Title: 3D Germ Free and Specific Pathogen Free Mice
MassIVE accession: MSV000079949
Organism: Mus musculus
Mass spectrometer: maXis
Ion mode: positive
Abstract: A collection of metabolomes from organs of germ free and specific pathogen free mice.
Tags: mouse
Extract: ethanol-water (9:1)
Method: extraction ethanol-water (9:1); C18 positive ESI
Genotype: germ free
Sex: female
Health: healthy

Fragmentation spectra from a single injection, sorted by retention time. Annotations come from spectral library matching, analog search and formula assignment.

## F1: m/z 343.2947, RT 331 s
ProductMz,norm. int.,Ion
91.063,5,
95.098,4,
97.107,5,
98.000,4,
109.107,10,
111.119,5,
123.120,6,
129.844,6,
131.095,4,
140.010,5,
141.028,5,
141.075,4,
144.993,5,
158.994,4,
159.079,5,C11H11O+
161.134,4,
163.081,6,
165.165,7,
183.185,11,C11H23N2+
191.051,5,
195.878,7,
211.085,6,
215.154,4,
226.092,4,
227.178,4,
232.915,4,
234.118,6,
235.147,4,
238.804,4,
240.173,6,
240.233,100,C15H30NO+
241.239,22,
242.237,4,
255.181,5,
256.988,4,
283.120,4,
-> Ion formula C19H39N2O3+; adduct and structure open. Likely class: Carboxylic acids and derivatives.

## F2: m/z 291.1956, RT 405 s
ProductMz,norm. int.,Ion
105.077,6,
118.928,7,
123.063,5,
129.079,5,
130.100,5,
132.068,5,
133.107,5,
145.102,6,C11H13+
147.088,5,
148.097,5,
159.052,6,
159.085,13,
159.121,6,
160.089,5,
175.116,7,
189.160,6,
192.085,5,
203.111,9,
203.147,11,
204.112,6,
207.144,6,
215.965,5,
217.127,20,
217.166,12,
217.956,6,
218.125,7,
219.138,9,C14H19O2+ (loss of C4H8O)
233.153,52,C15H21O2+ (loss of C3H6O)
233.195,5,
234.161,9,
235.199,6,
235.230,7,
249.186,100,C16H25O2+ (loss of C2H2O)
250.189,32,
250.226,6,
251.188,5,
-> Ion formula C18H27O3+; adduct and structure open.

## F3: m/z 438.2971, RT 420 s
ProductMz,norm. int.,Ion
55.968,7,
95.101,9,
109.104,10,
119.091,7,
122.105,9,
136.930,7,
142.033,16,
149.029,7,
155.014,43,
176.999,9,
180.964,7,
181.127,6,
184.082,8,
228.979,6,
230.093,6,C10H17NO3P+
260.165,7,
266.284,100,C18H36N+
266.336,9,
267.291,22,
268.294,8,
273.026,6,
284.292,20,
303.128,7,
322.933,6,
334.149,7,
334.825,6,
339.105,6,
358.148,6,
364.253,6,
364.291,9,
365.266,8,
391.152,6,
402.222,7,
420.285,9,C21H43NO5P+ (loss of H2O)
422.288,8,
438.296,15,precursor
-> Ion formula C21H45NO6P+; adduct and structure open.

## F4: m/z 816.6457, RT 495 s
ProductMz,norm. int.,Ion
84.055,5,
86.112,5,
109.110,4,
120.968,4,C2H2O4P+
125.005,4,
128.047,4,C2H11NO3P+
164.919,5,
174.021,5,
176.067,4,
184.077,100,C12H10NO+
185.081,11,
277.281,4,
278.083,4,
305.237,4,
322.177,4,
337.115,7,
340.048,4,
352.282,5,
367.814,4,
381.329,5,
388.305,6,C21H42NO5+
397.220,5,
410.848,4,
446.264,5,C22H41NO6P+
473.358,4,
509.424,4,
535.305,4,
537.340,5,
537.397,14,
538.394,8,
633.581,13,C41H77O4+
634.587,9,C37H81NO4P+
754.528,6,
770.485,4,
798.557,4,
814.584,5,
-> Ion C46H91NO8P+, likely [M+H]+ of C46H90NO8P; structure open. Likely class: Glycerophospholipids.

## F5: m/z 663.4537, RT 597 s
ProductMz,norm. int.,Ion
157.129,3,
197.082,3,
251.045,3,
267.087,8,
271.120,5,
279.119,4,
308.148,3,
352.248,4,
380.244,4,
383.137,7,
413.267,3,
439.205,24,C26H32O4P+
440.198,8,
441.317,4,
469.464,4,
472.989,3,
489.318,3,
495.265,100,C30H40O4P+
496.268,50,
496.323,3,
497.284,13,
498.278,4,
551.328,100,C34H48O4P+
551.970,6,
552.331,20,
553.333,19,
578.469,5,
600.434,5,
604.426,4,
607.389,67,C38H56O4P+ (loss of C4H8)
608.395,17,
609.398,3,
660.434,5,
660.474,4,
661.447,5,
663.459,22,precursor
-> Level 3: C42H63O4P | [M+H]+ | Tris(2,4-di-tert-butylphenyl)phosphate or isomer | CC(C)(C)c1ccc(OP(=O)(Oc2ccc(C(C)(C)C)cc2C(C)(C)C)Oc2ccc(C(C)(C)C)cc2C(C)(C)C)c(C(C)(C)C)c1. Class: Organic acids and derivatives / Organic phosphoric acids and derivatives.
